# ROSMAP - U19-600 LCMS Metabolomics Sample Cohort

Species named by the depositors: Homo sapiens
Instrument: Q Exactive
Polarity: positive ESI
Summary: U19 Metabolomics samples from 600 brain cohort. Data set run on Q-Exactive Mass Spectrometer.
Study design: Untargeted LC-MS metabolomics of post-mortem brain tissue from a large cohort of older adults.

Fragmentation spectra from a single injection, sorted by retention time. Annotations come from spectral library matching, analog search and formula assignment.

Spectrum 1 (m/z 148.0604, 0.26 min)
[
148.060 = 4% "C5H10NO4+ (precursor)"
133.032 = 3%
131.053 = 3%
130.050 = 37% "C5H8NO3+"
104.053 = 4%
102.055 = 24% "C4H8NO2+"
85.048 = 6%
84.045 = 100% "C4H6NO+"
56.050 = 5% "C3H6N+"
]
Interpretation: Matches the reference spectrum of glutamic acid. Formula C5H9NO4, ion [M+H]+, structure NC(CCC(=O)O)C(=O)O.

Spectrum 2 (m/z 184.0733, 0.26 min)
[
184.073 = 100% "C5H15NO4P+ (precursor)"
125.000 = 40% "C2H6O4P+"
104.107 = 2% "C5H14NO+ choline"
98.985 = 2% "H4O4P+"
87.100 = 4%
86.097 = 62% "C5H12N+"
71.074 = 2%
60.082 = 14% "C3H10N+ protonated trimethylamine"
]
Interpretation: C5H15NO4P, seen as [M]+. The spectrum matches Phosphocholine, C[N+](C)(C)CCOP(=O)(O)O (MSI level 2).

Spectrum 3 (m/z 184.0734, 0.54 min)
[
184.073 = 100% "C5H15NO4P+ (precursor)"
125.000 = 38% "C2H6O4P+"
117.980 = 2%
116.972 = 2%
114.964 = 1%
114.957 = 2%
113.964 = 4%
104.107 = 2% "C5H14NO+ choline"
98.985 = 2% "H4O4P+"
87.100 = 4%
86.097 = 57% "C5H12N+"
84.960 = 2%
71.074 = 2%
60.082 = 12% "C3H10N+ protonated trimethylamine"
]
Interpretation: Putatively Phosphocholine (C5H15NO4P, [M]+): C[N+](C)(C)CCOP(=O)(O)O Regioisomers cannot be ruled out by MS2. Compound class: Organonitrogen compounds.

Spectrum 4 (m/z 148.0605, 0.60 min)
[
148.060 = 6% "C5H10NO4+ (precursor)"
131.053 = 2%
130.967 = 3%
130.050 = 28% "C5H8NO3+"
102.055 = 29% "C4H8NO2+"
85.048 = 5%
84.045 = 100% "C4H6NO+"
56.050 = 2% "C3H6N+"
]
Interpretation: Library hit: glutamic acid; C5H9NO4; [M+H]+; NC(CCC(=O)O)C(=O)O. Stereochemistry is not determined. (Carboxylic acids and derivatives)

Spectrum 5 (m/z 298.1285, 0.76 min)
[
281.121 = 19%
280.118 = 100% "C14H18NO5+"
262.107 = 28% "C14H16NO4+"
235.116 = 11%
234.113 = 59% "C13H16NO3+"
166.086 = 10% "C9H12NO2+"
144.081 = 7% "C10H10N+"
132.081 = 13% "C9H10N+"
131.058 = 18%
120.081 = 32% "C8H10N+"
98.060 = 9% "C5H8NO+"
91.055 = 7% "C7H7+"
87.032 = 8%
70.066 = 11% "C4H8N+"
]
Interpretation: C14H20NO6+; most likely C14H19NO6 as [M+H]+. No structure assigned. Class: Carboxylic acids and derivatives.
Ranked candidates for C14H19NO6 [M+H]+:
  O=C(O)C(Cc1ccccc1)NCC1(O)OCC(O)C1O (24%)
  O=C(O)C(Cc1ccccc1)NCC(=O)C(O)C(O)CO (19%)
  none of these (57%)

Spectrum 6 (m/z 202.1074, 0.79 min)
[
184.097 = 41% "C9H14NO3+"
179.991 = 38%
169.086 = 17%
166.086 = 26% "C9H12NO2+"
155.107 = 17%
138.055 = 23% "C7H8NO2+"
132.970 = 30%
113.096 = 16% "C7H13O+"
109.065 = 50% "C7H9O+"
104.071 = 25% "C4H10NO2+"
99.044 = 100% "C5H7O2+"
98.060 = 23% "C5H8NO+"
86.061 = 72% "C4H8NO+"
60.045 = 20% "C2H6NO+"
]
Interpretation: Composition C9H16NO4+; not identified further.

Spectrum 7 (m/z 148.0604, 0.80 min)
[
148.060 = 6% "C5H10NO4+ (precursor)"
131.053 = 2%
130.967 = 4%
130.050 = 29% "C5H8NO3+"
107.951 = 3%
102.055 = 29% "C4H8NO2+"
85.048 = 5%
84.045 = 100% "C4H6NO+"
56.050 = 2% "C3H6N+"
]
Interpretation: [M+H]+ of glutamic acid (C5H9NO4); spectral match. NC(CCC(=O)O)C(=O)O Isomers are not excluded. Class: Carboxylic acids and derivatives.

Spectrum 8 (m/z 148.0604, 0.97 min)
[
148.060 = 5% "C5H10NO4+ (precursor)"
131.053 = 2%
130.967 = 8%
130.050 = 31% "C5H8NO3+"
125.961 = 3%
107.951 = 5%
102.055 = 31% "C4H8NO2+"
89.940 = 2%
85.048 = 5%
84.045 = 100% "C4H6NO+"
56.050 = 2% "C3H6N+"
]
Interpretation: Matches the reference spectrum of glutamic acid. Formula C5H9NO4, ion [M+H]+, structure C(CC(=O)O)C(N)C(=O)O.

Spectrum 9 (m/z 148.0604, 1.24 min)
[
148.060 = 7% "C5H10NO4+ (precursor)"
130.967 = 13%
130.050 = 28% "C5H8NO3+"
130.008 = 2%
125.961 = 4%
107.951 = 8%
105.034 = 3%
102.055 = 29% "C4H8NO2+"
97.008 = 3%
89.940 = 5%
85.048 = 5%
84.045 = 100% "C4H6NO+"
]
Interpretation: Putatively glutamic acid (C5H9NO4, [M+H]+): C(=O)(O)C(N)CCC(=O)O No standard was run, so an isomer is possible. Compound class: Organic acids and derivatives / Carboxylic acids and derivatives.

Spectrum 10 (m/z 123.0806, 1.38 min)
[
123.081 = 100% "C8H11O+ (precursor)"
101.025 = 12%
100.025 = 32%
96.045 = 22%
95.086 = 27% "C7H11+"
95.050 = 17% "C6H7O+"
88.024 = 30%
81.071 = 14% "C6H9+"
80.050 = 16%
79.055 = 15% "C6H7+"
79.018 = 76% "C5H3O+"
70.013 = 20%
67.055 = 22% "C5H7+"
56.966 = 13%
]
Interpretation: C8H11O+; most likely C8H10O as [M+H]+. No structure assigned.

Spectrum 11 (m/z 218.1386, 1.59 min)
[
196.933 = 4%
190.963 = 7%
184.105 = 14%
183.102 = 100% "C10H15O3+"
176.972 = 6%
172.952 = 22%
165.091 = 21% "C10H13O2+"
155.107 = 14% "C9H15O2+"
154.942 = 8%
147.080 = 4% "C10H11O+"
137.096 = 5% "C9H13O+"
127.076 = 8% "C7H11O2+"
123.081 = 7% "C8H11O+"
99.045 = 31% "C5H7O2+"
]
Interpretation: C10H20NO4+; most likely C10H16O4 as [M+NH4]+. No structure assigned.
Ranked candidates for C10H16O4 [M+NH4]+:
  6,9-dioxo-decanoic acid, CC(=O)CCC(=O)CCCCC(=O)O (17%)
  none of these (83%)

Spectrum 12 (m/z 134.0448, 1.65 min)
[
134.045 = 6% "C4H8NO4+ (precursor)"
125.003 = 12%
116.034 = 8% "C4H6NO3+"
111.909 = 3%
106.992 = 16%
106.065 = 4%
97.008 = 12%
90.948 = 7%
89.043 = 4%
88.040 = 63% "C3H6NO2+"
88.022 = 9%
74.024 = 100% "C2H4NO2+"
59.050 = 4% "C3H7O+"
55.935 = 7%
]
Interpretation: Aspartic acid, NC(CC(=O)O)C(=O)O; C4H7NO4, [M+H]+. No standard was run. Class: Carboxylic acids and derivatives.
Ranked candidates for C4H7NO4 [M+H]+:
  Aspartic acid, NC(CC(=O)O)C(=O)O (95%)
  none of these (5%)

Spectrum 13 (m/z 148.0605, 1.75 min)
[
148.061 = 5% "C5H10NO4+ (precursor)"
130.967 = 27%
130.050 = 27% "C5H8NO3+"
130.008 = 5%
125.961 = 10%
122.019 = 4%
107.951 = 17%
105.034 = 4%
102.055 = 31% "C4H8NO2+"
97.008 = 9%
89.940 = 8%
84.045 = 100% "C4H6NO+"
73.066 = 5% "C4H9O+"
59.050 = 7% "C3H7O+"
]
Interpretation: glutamic acid, NC(CCC(=O)O)C(=O)O; C5H9NO4, [M+H]+. No standard was run. Class: Carboxylic acids and derivatives.
Ranked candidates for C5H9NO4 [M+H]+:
  glutamic acid, NC(CCC(=O)O)C(=O)O (94%)
  none of these (6%)

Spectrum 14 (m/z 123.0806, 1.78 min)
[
123.081 = 100% "C8H11O+ (precursor)"
100.025 = 35%
97.008 = 12%
96.045 = 19%
95.086 = 20% "C7H11+"
95.050 = 21% "C6H7O+"
88.024 = 37%
81.070 = 20% "C6H9+"
80.050 = 15%
79.055 = 18% "C6H7+"
79.019 = 72% "C5H3O+"
70.013 = 17%
67.055 = 20% "C5H7+"
56.966 = 13%
]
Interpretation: C8H11O+; most likely C8H10O as [M+H]+. No structure assigned.

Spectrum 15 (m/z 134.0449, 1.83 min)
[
125.003 = 11%
116.034 = 9% "C4H6NO3+"
115.965 = 6%
106.992 = 9%
97.008 = 16%
91.055 = 8%
90.948 = 9%
89.043 = 6%
88.040 = 73% "C3H6NO2+"
74.024 = 100% "C2H4NO2+"
72.938 = 7%
71.039 = 4%
59.050 = 6% "C3H7O+"
55.935 = 11%
]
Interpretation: Aspartic acid, NC(CC(=O)O)C(=O)O; C4H7NO4, [M+H]+. No standard was run. Class: Carboxylic acids and derivatives.
Ranked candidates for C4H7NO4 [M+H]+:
  Aspartic acid, NC(CC(=O)O)C(=O)O (96%)
  none of these (4%)

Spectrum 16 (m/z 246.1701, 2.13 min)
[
232.140 = 23%
224.928 = 7%
211.133 = 6% "C12H19O3+"
197.104 = 7%
153.091 = 23% "C9H13O2+"
140.082 = 5%
124.087 = 29%
99.044 = 6% "C5H7O2+"
95.050 = 19% "C6H7O+"
91.888 = 5%
87.100 = 5%
86.097 = 100%
70.066 = 5%
69.071 = 14% "C5H9+"
]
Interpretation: Composition C12H24NO4+; not identified further.

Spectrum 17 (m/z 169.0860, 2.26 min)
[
169.086 = 28% "C9H13O3+ (precursor)"
151.075 = 32% "C9H11O2+"
146.030 = 14%
125.108 = 24%
125.060 = 12% "C7H9O2+"
124.112 = 14%
123.081 = 100% "C8H11O+"
111.044 = 18% "C6H7O2+"
109.065 = 46% "C7H9O+"
105.070 = 13% "C8H9+"
100.113 = 15%
95.086 = 51% "C7H11+"
81.071 = 33% "C6H9+"
79.055 = 14% "C6H7+"
]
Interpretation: C9H13O3+; most likely C9H12O3 as [M+H]+. No structure assigned.

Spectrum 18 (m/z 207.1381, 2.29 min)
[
207.138 = 69% "C13H19O2+ (precursor)"
189.127 = 16% "C13H17O+"
151.075 = 14% "C9H11O2+"
149.096 = 51% "C10H13O+"
147.117 = 28% "C11H15+"
145.101 = 13% "C11H13+"
125.060 = 12% "C7H9O2+"
123.117 = 92% "C9H15+"
123.081 = 17% "C8H11O+"
121.101 = 18% "C9H13+"
109.101 = 15% "C8H13+"
105.070 = 12% "C8H9+"
85.029 = 100% "C4H5O2+"
84.960 = 35%
]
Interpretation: Composition C13H19O2+; not identified further.

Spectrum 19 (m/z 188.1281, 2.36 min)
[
171.121 = 13%
171.101 = 13% "C9H15O3+"
170.118 = 100% "C9H16NO2+"
153.091 = 42% "C9H13O2+"
152.107 = 18% "C9H14NO+"
142.123 = 14% "C8H16NO+"
135.080 = 37% "C9H11O+"
125.096 = 62% "C8H13O+"
111.081 = 18% "C7H11O+"
107.086 = 54% "C8H11+"
97.102 = 33% "C7H13+"
93.070 = 20% "C7H9+"
86.061 = 64% "C4H8NO+"
83.086 = 15% "C6H11+"
]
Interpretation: C9H18NO3+; most likely C9H17NO3 as [M+H]+. No structure assigned. Class: Fatty Acyls.
Ranked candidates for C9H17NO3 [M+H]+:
  9-amino-9-oxononanoic acid, NC(=O)CCCCCCCC(=O)O (52%)
  8-amino-7-oxononanoic acid, CC(N)C(=O)CCCCCC(=O)O (7%)
  8-amino-2-methyl-8-oxooctanoic acid, CC(CCCCCC(N)=O)C(=O)O (5%)
  none of these (36%)

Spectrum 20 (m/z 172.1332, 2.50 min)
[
155.107 = 17% "C9H15O2+"
148.977 = 6%
142.146 = 4%
137.096 = 6% "C9H13O+"
130.967 = 5%
119.086 = 8% "C9H11+"
111.081 = 4% "C7H11O+"
110.105 = 10%
109.102 = 100% "C8H13+"
100.113 = 8%
95.086 = 7% "C7H11+"
83.086 = 5% "C6H11+"
81.070 = 5% "C6H9+"
67.055 = 54% "C5H7+"
]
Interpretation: C9H18NO2+; most likely C9H14O2 as [M+NH4]+. No structure assigned.
